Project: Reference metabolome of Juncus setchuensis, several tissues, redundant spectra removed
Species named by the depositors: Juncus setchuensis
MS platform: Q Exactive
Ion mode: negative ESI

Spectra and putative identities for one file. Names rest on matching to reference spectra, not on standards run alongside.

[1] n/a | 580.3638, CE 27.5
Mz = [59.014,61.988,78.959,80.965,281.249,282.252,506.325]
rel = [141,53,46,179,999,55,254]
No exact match. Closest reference: LPC 18:0 ([M+CH3COO]- 582.3776), shifted by -2.0157 (-H2). So [M+CH3COO]- of C26H52NO7P. The scaffold is a hypothesis.
Peak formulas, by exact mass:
- 78.959 O3P-
- 281.249 C18H33O2-
- 506.325 C25H49NO7P- (C3H6O2 lost)

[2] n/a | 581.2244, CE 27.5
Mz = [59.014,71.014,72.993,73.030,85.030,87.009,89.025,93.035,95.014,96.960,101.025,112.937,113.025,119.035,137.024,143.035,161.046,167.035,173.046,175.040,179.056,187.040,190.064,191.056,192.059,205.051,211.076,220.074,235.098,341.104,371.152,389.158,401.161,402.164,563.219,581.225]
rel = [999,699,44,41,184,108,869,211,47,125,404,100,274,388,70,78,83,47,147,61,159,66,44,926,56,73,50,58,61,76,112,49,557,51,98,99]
The ion is C28H37O13-.
Peak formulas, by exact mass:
- 59.014 C2H3O2-
- 71.014 C3H3O2-
- 72.993 C2HO3-
- 73.030 C3H5O2-
- 85.030 C4H5O2-
- 87.009 C3H3O3-
- 89.025 C3H5O3-
- 93.035 C6H5O-
- 95.014 C5H3O2-
- 101.025 C4H5O3-
- 113.025 C5H5O3-
- 119.035 C4H7O4-
- 137.024 C7H5O3-
- 143.035 C6H7O4-
- 161.046 C6H9O5-
- 167.035 C8H7O4-
- 173.046 C7H9O5-
- 175.040 C10H7O3-
- 179.056 C6H11O6-
- 187.040 C11H7O3-
- 191.056 C7H11O6-
- 205.051 C11H9O4-
- 235.098 C13H15O4-
- 341.104 C19H17O6-
- 371.152 C21H23O6-
- 401.161 C22H25O7- (C6H12O6 lost)
- 581.225 C28H37O13- (precursor)

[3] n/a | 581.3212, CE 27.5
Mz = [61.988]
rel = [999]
No confident match or formula.

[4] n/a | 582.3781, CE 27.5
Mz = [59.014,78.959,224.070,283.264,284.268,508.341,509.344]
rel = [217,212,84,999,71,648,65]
LPC 18:0, C26H54NO7P, [M+CH3COO]- (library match). Branching and the place of the chain on the backbone are not determined. (lysophosphatidylcholine).
Peak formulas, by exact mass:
- 78.959 O3P-
- 224.070 C7H15NO5P-
- 283.264 C18H35O2-
- 508.341 C25H51NO7P- (C3H6O2 lost)

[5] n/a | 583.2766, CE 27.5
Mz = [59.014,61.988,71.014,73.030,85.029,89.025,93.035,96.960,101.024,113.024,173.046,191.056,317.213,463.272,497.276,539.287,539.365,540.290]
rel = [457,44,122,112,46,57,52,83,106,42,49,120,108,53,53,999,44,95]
The ion is C29H43O12-.
Peak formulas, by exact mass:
- 59.014 C2H3O2-
- 71.014 C3H3O2-
- 73.030 C3H5O2-
- 85.029 C4H5O2-
- 89.025 C3H5O3-
- 93.035 C6H5O-
- 101.024 C4H5O3-
- 113.024 C5H5O3-
- 173.046 C7H9O5-
- 191.056 C7H11O6-
- 317.213 C20H29O3-
- 463.272 C26H39O7- (C3H4O5 lost)
- 497.276 C26H41O9- (C3H2O3 lost)
- 539.287 C28H43O10- (CO2 lost)

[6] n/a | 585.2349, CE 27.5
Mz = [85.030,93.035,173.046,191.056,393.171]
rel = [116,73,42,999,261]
The ion is C31H37O11-.
Peak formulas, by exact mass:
- 85.030 C4H5O2-
- 93.035 C6H5O-
- 173.046 C7H9O5-
- 191.056 C7H11O6-
- 393.171 C24H25O5- (C7H12O6 lost)

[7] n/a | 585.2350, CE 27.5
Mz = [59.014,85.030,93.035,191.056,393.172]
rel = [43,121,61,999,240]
The ion is C31H37O11-.
Peak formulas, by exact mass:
- 59.014 C2H3O2-
- 85.030 C4H5O2-
- 93.035 C6H5O-
- 191.056 C7H11O6-
- 393.172 C24H25O5- (C7H12O6 lost)

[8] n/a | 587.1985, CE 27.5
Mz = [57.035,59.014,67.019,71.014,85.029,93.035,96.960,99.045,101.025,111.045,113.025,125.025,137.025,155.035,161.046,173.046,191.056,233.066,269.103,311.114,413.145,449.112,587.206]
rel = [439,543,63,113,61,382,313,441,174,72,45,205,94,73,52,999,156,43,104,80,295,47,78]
The ion is C26H35O15-. Class: Saccharolipids.
Peak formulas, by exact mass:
- 57.035 C3H5O-
- 59.014 C2H3O2-
- 67.019 C4H3O-
- 71.014 C3H3O2-
- 85.029 C4H5O2-
- 93.035 C6H5O-
- 99.045 C5H7O2-
- 101.025 C4H5O3-
- 111.045 C6H7O2-
- 113.025 C5H5O3-
- 125.025 C6H5O3-
- 137.025 C7H5O3-
- 155.035 C7H7O4-
- 161.046 C6H9O5-
- 173.046 C7H9O5-
- 191.056 C7H11O6-
- 269.103 C13H17O6-
- 311.114 C15H19O7-
- 413.145 C19H25O10- (C7H10O5 lost)
- 587.206 C26H35O15- (precursor)

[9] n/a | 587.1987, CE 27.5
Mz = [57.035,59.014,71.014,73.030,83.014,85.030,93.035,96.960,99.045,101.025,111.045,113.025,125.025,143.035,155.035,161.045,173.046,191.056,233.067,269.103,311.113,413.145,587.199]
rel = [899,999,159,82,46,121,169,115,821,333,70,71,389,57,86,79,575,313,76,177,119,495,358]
The ion is C26H35O15-.
Peak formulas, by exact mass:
- 57.035 C3H5O-
- 59.014 C2H3O2-
- 71.014 C3H3O2-
- 73.030 C3H5O2-
- 83.014 C4H3O2-
- 85.030 C4H5O2-
- 93.035 C6H5O-
- 99.045 C5H7O2-
- 101.025 C4H5O3-
- 111.045 C6H7O2-
- 113.025 C5H5O3-
- 125.025 C6H5O3-
- 143.035 C6H7O4-
- 155.035 C7H7O4-
- 161.045 C6H9O5-
- 173.046 C7H9O5-
- 191.056 C7H11O6-
- 233.067 C9H13O7-
- 269.103 C13H17O6-
- 413.145 C19H25O10- (C7H10O5 lost)
- 587.199 C26H35O15- (precursor)

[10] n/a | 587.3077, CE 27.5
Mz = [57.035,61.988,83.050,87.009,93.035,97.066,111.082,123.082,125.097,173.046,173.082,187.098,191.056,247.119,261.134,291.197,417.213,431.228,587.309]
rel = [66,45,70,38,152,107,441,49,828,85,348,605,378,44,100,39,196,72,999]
The ion is C29H47O12-. Class: Glycerolipids.
Peak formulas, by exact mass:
- 57.035 C3H5O-
- 83.050 C5H7O-
- 87.009 C3H3O3-
- 93.035 C6H5O-
- 97.066 C6H9O-
- 111.082 C7H11O-
- 123.082 C8H11O-
- 125.097 C8H13O-
- 173.046 C7H9O5-
- 173.082 C8H13O4-
- 187.098 C9H15O4-
- 191.056 C7H11O6-
- 247.119 C11H19O6-
- 291.197 C18H27O3-
- 417.213 C20H33O9- (C9H14O3 lost)
- 587.309 C29H47O12- (precursor)

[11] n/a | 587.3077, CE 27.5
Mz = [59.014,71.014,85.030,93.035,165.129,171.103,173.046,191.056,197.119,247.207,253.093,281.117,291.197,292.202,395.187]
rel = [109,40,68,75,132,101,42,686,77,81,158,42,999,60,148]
The ion is C29H47O12-.
Peak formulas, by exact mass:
- 59.014 C2H3O2-
- 71.014 C3H3O2-
- 85.030 C4H5O2-
- 93.035 C6H5O-
- 165.129 C11H17O-
- 171.103 C9H15O3-
- 173.046 C7H9O5-
- 191.056 C7H11O6-
- 197.119 C11H17O3-
- 247.207 C17H27O-
- 253.093 C9H17O8-
- 291.197 C18H27O3-
Structure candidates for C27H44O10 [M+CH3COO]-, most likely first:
- CCC=CCC1C(=O)C=CC1CCCCCCCC(=O)OCC(O)COC1OC(CO)C(O)C(O)C1O (0.14)
- something else (0.86)

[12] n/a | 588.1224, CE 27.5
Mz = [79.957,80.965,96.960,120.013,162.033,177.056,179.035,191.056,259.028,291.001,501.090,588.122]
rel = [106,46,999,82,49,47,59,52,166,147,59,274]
Unassigned.

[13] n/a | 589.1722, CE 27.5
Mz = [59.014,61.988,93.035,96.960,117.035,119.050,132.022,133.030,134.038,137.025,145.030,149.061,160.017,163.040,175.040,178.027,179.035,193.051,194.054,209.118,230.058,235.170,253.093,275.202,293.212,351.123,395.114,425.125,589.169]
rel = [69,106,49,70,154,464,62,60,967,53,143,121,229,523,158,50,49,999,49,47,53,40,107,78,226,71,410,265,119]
The ion is C32H29O11-.
Peak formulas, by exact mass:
- 59.014 C2H3O2-
- 93.035 C6H5O-
- 117.035 C8H5O-
- 119.050 C8H7O-
- 133.030 C8H5O2-
- 134.038 C8H6O2-•
- 137.025 C7H5O3-
- 145.030 C9H5O2-
- 149.061 C9H9O2-
- 163.040 C9H7O3-
- 175.040 C10H7O3-
- 179.035 C9H7O4-
- 193.051 C10H9O4-
- 209.118 C12H17O3-
- 253.093 C9H17O8-
- 395.114 C22H19O7- (C10H10O4 lost)
- 425.125 C23H21O8- (C9H8O3 lost)
- 589.169 C32H29O11- (precursor)

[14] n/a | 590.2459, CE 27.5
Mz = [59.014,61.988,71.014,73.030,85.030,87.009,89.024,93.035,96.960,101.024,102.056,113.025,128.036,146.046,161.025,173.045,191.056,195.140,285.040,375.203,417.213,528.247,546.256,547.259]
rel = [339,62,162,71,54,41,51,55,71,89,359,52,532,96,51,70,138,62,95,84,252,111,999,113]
Ion formula probably C26H40NO14-.
Peak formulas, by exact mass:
- 59.014 C2H3O2-
- 71.014 C3H3O2-
- 73.030 C3H5O2-
- 85.030 C4H5O2-
- 87.009 C3H3O3-
- 89.024 C3H5O3-
- 93.035 C6H5O-
- 101.024 C4H5O3-
- 102.056 C4H8NO2-
- 113.025 C5H5O3-
- 128.036 C5H6NO3-
- 146.046 C5H8NO4-
- 161.025 C9H5O3-
- 173.045 C7H9O5-
- 191.056 C7H11O6-
- 195.140 C12H19O2-
- 285.040 C15H9O6-
- 375.203 C18H31O8-
- 417.213 C20H33O9- (C6H7NO5 lost)
- 528.247 C25H38NO11- (CH2O3 lost)
- 546.256 C25H40NO12- (CO2 lost)

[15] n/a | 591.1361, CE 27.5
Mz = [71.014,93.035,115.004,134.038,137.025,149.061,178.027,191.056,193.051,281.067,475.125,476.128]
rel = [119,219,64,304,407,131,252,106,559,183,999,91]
C27H27O15-; most likely C27H28O15 as [M-H]-. No structure assigned.
Peak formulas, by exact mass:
- 71.014 C3H3O2-
- 93.035 C6H5O-
- 115.004 C4H3O4-
- 134.038 C8H6O2-•
- 137.025 C7H5O3-
- 149.061 C9H9O2-
- 178.027 C9H6O4-•
- 191.056 C7H11O6-
- 193.051 C10H9O4-
- 281.067 C13H13O7-
- 475.125 C23H23O11- (C4H4O4 lost)

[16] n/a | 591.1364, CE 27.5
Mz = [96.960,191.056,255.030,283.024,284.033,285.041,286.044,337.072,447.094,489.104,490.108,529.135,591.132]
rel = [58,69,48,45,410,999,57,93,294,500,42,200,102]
C27H28O15, [M-H]-: CC(O)(CC(=O)O)CC(=O)OCC1OC(Oc2c(-c3ccc(O)cc3)oc3cc(O)cc(O)c3c2=O)C(O)C(O)C1O or an isomer (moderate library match).
Peak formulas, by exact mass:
- 284.033 C15H8O6-•
- 285.041 C15H9O6-
- 447.094 C21H19O11- (C6H8O4 lost)
- 489.104 C23H21O12- (C4H6O3 lost)
- 591.132 C27H27O15- (precursor)

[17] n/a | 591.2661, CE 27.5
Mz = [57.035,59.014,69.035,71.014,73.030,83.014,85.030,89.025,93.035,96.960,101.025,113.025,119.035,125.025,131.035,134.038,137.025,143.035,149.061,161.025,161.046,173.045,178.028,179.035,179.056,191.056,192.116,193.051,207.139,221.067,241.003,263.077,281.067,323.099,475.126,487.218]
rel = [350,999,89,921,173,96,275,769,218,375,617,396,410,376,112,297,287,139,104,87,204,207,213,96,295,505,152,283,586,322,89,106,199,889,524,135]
Ion formula probably C27H43O14-.
Peak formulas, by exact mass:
- 57.035 C3H5O-
- 59.014 C2H3O2-
- 69.035 C4H5O-
- 71.014 C3H3O2-
- 73.030 C3H5O2-
- 83.014 C4H3O2-
- 85.030 C4H5O2-
- 89.025 C3H5O3-
- 93.035 C6H5O-
- 101.025 C4H5O3-
- 113.025 C5H5O3-
- 119.035 C4H7O4-
- 125.025 C6H5O3-
- 131.035 C5H7O4-
- 134.038 C8H6O2-•
- 137.025 C7H5O3-
- 143.035 C6H7O4-
- 149.061 C9H9O2-
- 161.025 C9H5O3-
- 161.046 C6H9O5-
- 173.045 C7H9O5-
- 178.028 C9H6O4-•
- 179.035 C9H7O4-
- 179.056 C6H11O6-
- 191.056 C7H11O6-
- 192.116 C12H16O2-•
- 193.051 C10H9O4-
- 207.139 C13H19O2-
- 221.067 C8H13O7-
- 263.077 C10H15O8-
- 281.067 C13H13O7-
- 323.099 C12H19O10-
- 487.218 C23H35O11- (C4H8O3 lost)

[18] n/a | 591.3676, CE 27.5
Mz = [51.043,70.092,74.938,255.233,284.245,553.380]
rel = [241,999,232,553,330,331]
No annotation.
